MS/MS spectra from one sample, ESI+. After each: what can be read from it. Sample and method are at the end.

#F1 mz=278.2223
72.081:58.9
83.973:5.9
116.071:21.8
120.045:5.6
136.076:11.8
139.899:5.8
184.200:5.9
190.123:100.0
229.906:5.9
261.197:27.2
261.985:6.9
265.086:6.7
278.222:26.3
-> Likely formula C16H27N3O ([M+H]+, ion C16H28N3O+). Retention 41 s.
Candidates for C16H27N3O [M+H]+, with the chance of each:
- NCCCCNCCCNC(=O)CCc1ccccc1 (in silico) (0.14)
- CCc1ccc(C(=O)NCCCNCCCCN)cc1 (in silico) (0.05)
- NCCCNCCCCNC(=O)CCc1ccccc1 (in silico) (0.03)
- something else (0.78)
Assigned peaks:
- m/z 72.081 C4H10N+
- m/z 120.045 C7H6NO+
- m/z 136.076 C8H10NO+
- m/z 190.123 C12H16NO+ (loss of C4H12N2)
- m/z 261.197 C16H25N2O+ (loss of NH3)
- m/z 278.222 precursor

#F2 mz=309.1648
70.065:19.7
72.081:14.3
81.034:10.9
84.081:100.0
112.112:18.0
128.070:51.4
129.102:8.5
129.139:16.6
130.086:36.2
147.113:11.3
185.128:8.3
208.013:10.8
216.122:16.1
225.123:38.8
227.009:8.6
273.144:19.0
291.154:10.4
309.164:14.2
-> Likely formula C12H24N2O7 ([M+H]+, ion C12H25N2O7+). Class: Carboxylic acids and derivatives. Retention 20 s.
Candidates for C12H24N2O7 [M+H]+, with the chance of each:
- fructosyl-lysine, NC(CCCCNCC(=O)C(O)C(O)C(O)CO)C(=O)O (0.27)
- NCCCCC(NCC(=O)C(O)C(O)C(O)CO)C(=O)O (0.08)
- NCCCCC(NCC1(O)OC(CO)C(O)C1O)C(=O)O (0.07)
- e-Fructoselysine, NC(CCCCNCC1(O)OC(CO)C(O)C1O)C(=O)O (0.05)
- Glucoselysine, NC(CCCCNC1C(O)OC(CO)C(O)C1O)C(=O)O (0.03)
- something else (0.50)
Assigned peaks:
- m/z 70.065 C4H8N+
- m/z 72.081 C4H10N+
- m/z 81.034 C5H5O+
- m/z 84.081 C5H10N+
- m/z 112.112 C7H14N+
- m/z 128.070 C6H10NO2+
- m/z 129.102 C6H13N2O+
- m/z 129.139 C7H17N2+
- m/z 130.086 C6H12NO2+
- m/z 147.113 C6H15N2O2+
- m/z 185.128 C9H17N2O2+
- m/z 216.122 C10H18NO4+ (loss of C2H7NO3)
- m/z 225.123 C11H17N2O3+ (loss of CH8O4)
- m/z 273.144 C12H21N2O5+ (loss of 2 H2O)
- m/z 309.164 precursor

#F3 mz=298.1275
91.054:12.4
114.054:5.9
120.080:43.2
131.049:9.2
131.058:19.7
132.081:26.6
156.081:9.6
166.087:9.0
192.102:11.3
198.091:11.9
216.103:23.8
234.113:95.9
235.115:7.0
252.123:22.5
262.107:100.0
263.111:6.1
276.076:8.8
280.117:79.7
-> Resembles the [M+H]+ spectrum of a known compound (O=CC(NC(Cc1ccccc1)C(=O)O)C(O)C(O)C(O)CO, m/z 328.1391); the precursor differs by -CH2O. So [M+H]+ of C14H19NO6. The formula is firmer than the structure. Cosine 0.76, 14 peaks. Retention 32 s.
Assigned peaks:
- m/z 91.054 C7H7+
- m/z 114.054 C5H8NO2+
- m/z 120.080 C8H10N+
- m/z 131.049 C9H7O+
- m/z 132.081 C9H10N+
- m/z 156.081 C11H10N+
- m/z 166.087 C9H12NO2+
- m/z 192.102 C11H14NO2+
- m/z 198.091 C13H12NO+
- m/z 216.103 C13H14NO2+ (loss of CH6O4)
- m/z 234.113 C13H16NO3+ (loss of CH2O2 + H2O)
- m/z 252.123 C13H18NO4+ (loss of CH2O2)
- m/z 262.107 C14H16NO4+ (loss of 2 H2O)
- m/z 280.117 C14H18NO5+ (loss of H2O)

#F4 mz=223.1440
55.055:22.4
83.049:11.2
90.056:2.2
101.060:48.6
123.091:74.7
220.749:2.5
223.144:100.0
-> Ion formula probably C12H19N2O2+. Retention 33 s.
Assigned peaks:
- m/z 55.055 C4H7+
- m/z 83.049 C5H7O+
- m/z 101.060 C5H9O2+
- m/z 123.091 C7H11N2+
- m/z 223.144 precursor

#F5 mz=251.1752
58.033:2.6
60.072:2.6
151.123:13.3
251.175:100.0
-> Ion formula C14H23N2O2+; adduct and structure open. Retention 119 s.
Assigned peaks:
- m/z 151.123 C9H15N2+
- m/z 251.175 precursor

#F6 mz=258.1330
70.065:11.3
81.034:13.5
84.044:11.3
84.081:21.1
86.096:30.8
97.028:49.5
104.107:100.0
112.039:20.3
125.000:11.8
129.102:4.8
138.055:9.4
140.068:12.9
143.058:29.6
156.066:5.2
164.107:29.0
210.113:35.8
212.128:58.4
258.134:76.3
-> Ion formula probably C12H20NO5+. May be an in-source fragment. Retention 23 s.
Assigned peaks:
- m/z 70.065 C4H8N+
- m/z 81.034 C5H5O+
- m/z 84.044 C4H6NO+
- m/z 84.081 C5H10N+
- m/z 86.096 C5H12N+
- m/z 97.028 C5H5O2+
- m/z 104.107 C5H14NO+
- m/z 112.039 C5H6NO2+
- m/z 138.055 C7H8NO2+
- m/z 156.066 C7H10NO3+
- m/z 164.107 C10H14NO+ (loss of C2H6O4)
- m/z 210.113 C11H16NO3+ (loss of CH4O2)
- m/z 212.128 C11H18NO3+ (loss of CH2O2)
- m/z 258.134 precursor

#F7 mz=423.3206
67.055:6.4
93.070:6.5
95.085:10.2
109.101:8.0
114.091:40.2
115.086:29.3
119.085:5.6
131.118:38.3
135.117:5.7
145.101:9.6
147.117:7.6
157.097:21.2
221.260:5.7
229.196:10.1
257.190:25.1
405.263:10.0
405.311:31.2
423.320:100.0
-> Likely formula C24H42N2O4 ([M+H]+, ion C24H43N2O4+). Retention 290 s.
Assigned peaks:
- m/z 67.055 C5H7+
- m/z 93.070 C7H9+
- m/z 95.085 C7H11+
- m/z 109.101 C8H13+
- m/z 114.091 C6H12NO+
- m/z 115.086 C5H11N2O+
- m/z 119.085 C9H11+
- m/z 131.118 C6H15N2O+
- m/z 135.117 C10H15+
- m/z 145.101 C11H13+
- m/z 147.117 C11H15+
- m/z 157.097 C7H13N2O2+
- m/z 229.196 C17H25+
- m/z 405.311 C24H41N2O3+ (loss of H2O)
- m/z 423.320 precursor

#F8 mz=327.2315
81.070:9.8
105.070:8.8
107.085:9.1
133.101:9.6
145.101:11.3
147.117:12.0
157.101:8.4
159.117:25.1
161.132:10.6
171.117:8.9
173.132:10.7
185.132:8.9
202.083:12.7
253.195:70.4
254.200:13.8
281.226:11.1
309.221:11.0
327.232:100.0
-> Ion formula C22H31O2+; adduct and structure open. Class: Steroids and steroid derivatives. Retention 240 s.
Assigned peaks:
- m/z 81.070 C6H9+
- m/z 105.070 C8H9+
- m/z 107.085 C8H11+
- m/z 133.101 C10H13+
- m/z 145.101 C11H13+
- m/z 147.117 C11H15+
- m/z 157.101 C12H13+
- m/z 159.117 C12H15+
- m/z 161.132 C12H17+
- m/z 171.117 C13H15+
- m/z 173.132 C13H17+
- m/z 185.132 C14H17+
- m/z 253.195 C19H25+ (loss of C3H6O2)
- m/z 281.226 C21H29+ (loss of CH2O2)
- m/z 309.221 C22H29O+ (loss of H2O)
- m/z 327.232 precursor

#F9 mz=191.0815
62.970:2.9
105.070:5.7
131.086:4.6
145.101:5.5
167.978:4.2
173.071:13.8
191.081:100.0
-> Ion formula C10H11N2O2+; adduct and structure open. May be an in-source fragment. Retention 171 s.
Assigned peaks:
- m/z 105.070 C8H9+ (loss of C2H2N2O2)
- m/z 173.071 C10H9N2O+ (loss of H2O)
- m/z 191.081 precursor

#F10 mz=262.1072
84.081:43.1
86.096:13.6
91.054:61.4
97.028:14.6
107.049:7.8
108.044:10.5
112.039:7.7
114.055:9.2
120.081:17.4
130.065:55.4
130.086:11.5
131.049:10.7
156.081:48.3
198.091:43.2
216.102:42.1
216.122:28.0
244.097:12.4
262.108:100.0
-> Ion formula C14H16NO4+; adduct and structure open. Class: Carboxylic acids and derivatives. Retention 31 s.
Assigned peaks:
- m/z 84.081 C5H10N+
- m/z 91.054 C7H7+
- m/z 97.028 C5H5O2+
- m/z 107.049 C7H7O+
- m/z 108.044 C6H6NO+
- m/z 112.039 C5H6NO2+
- m/z 114.055 C5H8NO2+
- m/z 120.081 C8H10N+
- m/z 130.065 C9H8N+
- m/z 130.086 C6H12NO2+
- m/z 131.049 C9H7O+
- m/z 156.081 C11H10N+
- m/z 198.091 C13H12NO+ (loss of CH2O2 + H2O)
- m/z 216.102 C13H14NO2+ (loss of CH2O2)
- m/z 244.097 C14H14NO3+ (loss of H2O)
- m/z 262.108 precursor

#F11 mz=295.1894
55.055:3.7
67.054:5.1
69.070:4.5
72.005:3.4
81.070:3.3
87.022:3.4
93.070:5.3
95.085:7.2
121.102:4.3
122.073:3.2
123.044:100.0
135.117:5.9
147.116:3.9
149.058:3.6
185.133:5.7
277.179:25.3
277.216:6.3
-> Likely formula C17H26O4 ([M+H]+, ion C17H27O4+). Retention 304 s.
Candidates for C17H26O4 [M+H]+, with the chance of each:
- O=C(O)CCCCCCCCCCc1cc(O)cc(O)c1 (in silico) (0.20)
- 11-(3,4-dihydroxyphenyl)undecanoic acid, O=C(O)CCCCCCCCCCc1ccc(O)c(O)c1 (0.04)
- something else (0.76)
Assigned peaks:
- m/z 67.054 C5H7+
- m/z 69.070 C5H9+
- m/z 93.070 C7H9+
- m/z 95.085 C7H11+
- m/z 121.102 C9H13+
- m/z 123.044 C7H7O2+
- m/z 135.117 C10H15+
- m/z 185.133 C14H17+
- m/z 277.179 C17H25O3+ (loss of H2O)

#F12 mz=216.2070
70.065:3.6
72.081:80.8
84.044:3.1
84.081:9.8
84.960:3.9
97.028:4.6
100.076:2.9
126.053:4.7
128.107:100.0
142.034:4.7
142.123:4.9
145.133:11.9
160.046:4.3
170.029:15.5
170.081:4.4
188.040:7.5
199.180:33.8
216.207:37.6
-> Likely formula C11H25N3O ([M+H]+, ion C11H26N3O+). Class: Carboximidic acids and derivatives. Retention 18 s.
Candidates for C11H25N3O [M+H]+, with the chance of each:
- CCCC(=O)NCCCNCCCCN (in silico) (0.11)
- N-[3-(4-aminobutylamino)propyl]-2-methylpropanamide, CC(C)C(=O)NCCCNCCCCN (in silico) (0.04)
- something else (0.85)
Assigned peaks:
- m/z 72.081 C4H10N+
- m/z 84.081 C5H10N+
- m/z 128.107 C7H14NO+ (loss of C4H12N2)
- m/z 142.123 C8H16NO+ (loss of C3H10N2)
- m/z 145.133 C7H17N2O+ (loss of C4H9N)
- m/z 199.180 C11H23N2O+ (loss of NH3)
- m/z 216.207 precursor

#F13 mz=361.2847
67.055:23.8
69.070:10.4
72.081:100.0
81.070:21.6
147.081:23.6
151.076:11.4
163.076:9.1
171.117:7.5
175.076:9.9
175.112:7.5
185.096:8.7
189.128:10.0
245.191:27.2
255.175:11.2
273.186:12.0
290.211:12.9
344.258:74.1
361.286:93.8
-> Ion formula C22H37N2O2+; adduct and structure open. Retention 277 s.
Assigned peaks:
- m/z 67.055 C5H7+
- m/z 69.070 C5H9+
- m/z 72.081 C4H10N+
- m/z 81.070 C6H9+
- m/z 147.081 C10H11O+
- m/z 163.076 C10H11O2+
- m/z 171.117 C13H15+
- m/z 175.076 C11H11O2+
- m/z 175.112 C12H15O+
- m/z 185.096 C13H13O+
- m/z 189.128 C13H17O+
- m/z 245.191 C17H25O+
- m/z 273.186 C18H25O2+ (loss of C4H12N2)
- m/z 290.211 C18H28NO2+ (loss of C4H9N)
- m/z 344.258 C22H34NO2+ (loss of NH3)
- m/z 361.286 precursor

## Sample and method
Organism or sample type: Rattus
Instrument: Q Exactive
Preparation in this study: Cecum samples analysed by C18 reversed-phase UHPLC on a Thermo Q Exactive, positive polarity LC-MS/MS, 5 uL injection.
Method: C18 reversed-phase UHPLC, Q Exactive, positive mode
Material: cecum
Title: SEED - Rat Cecum
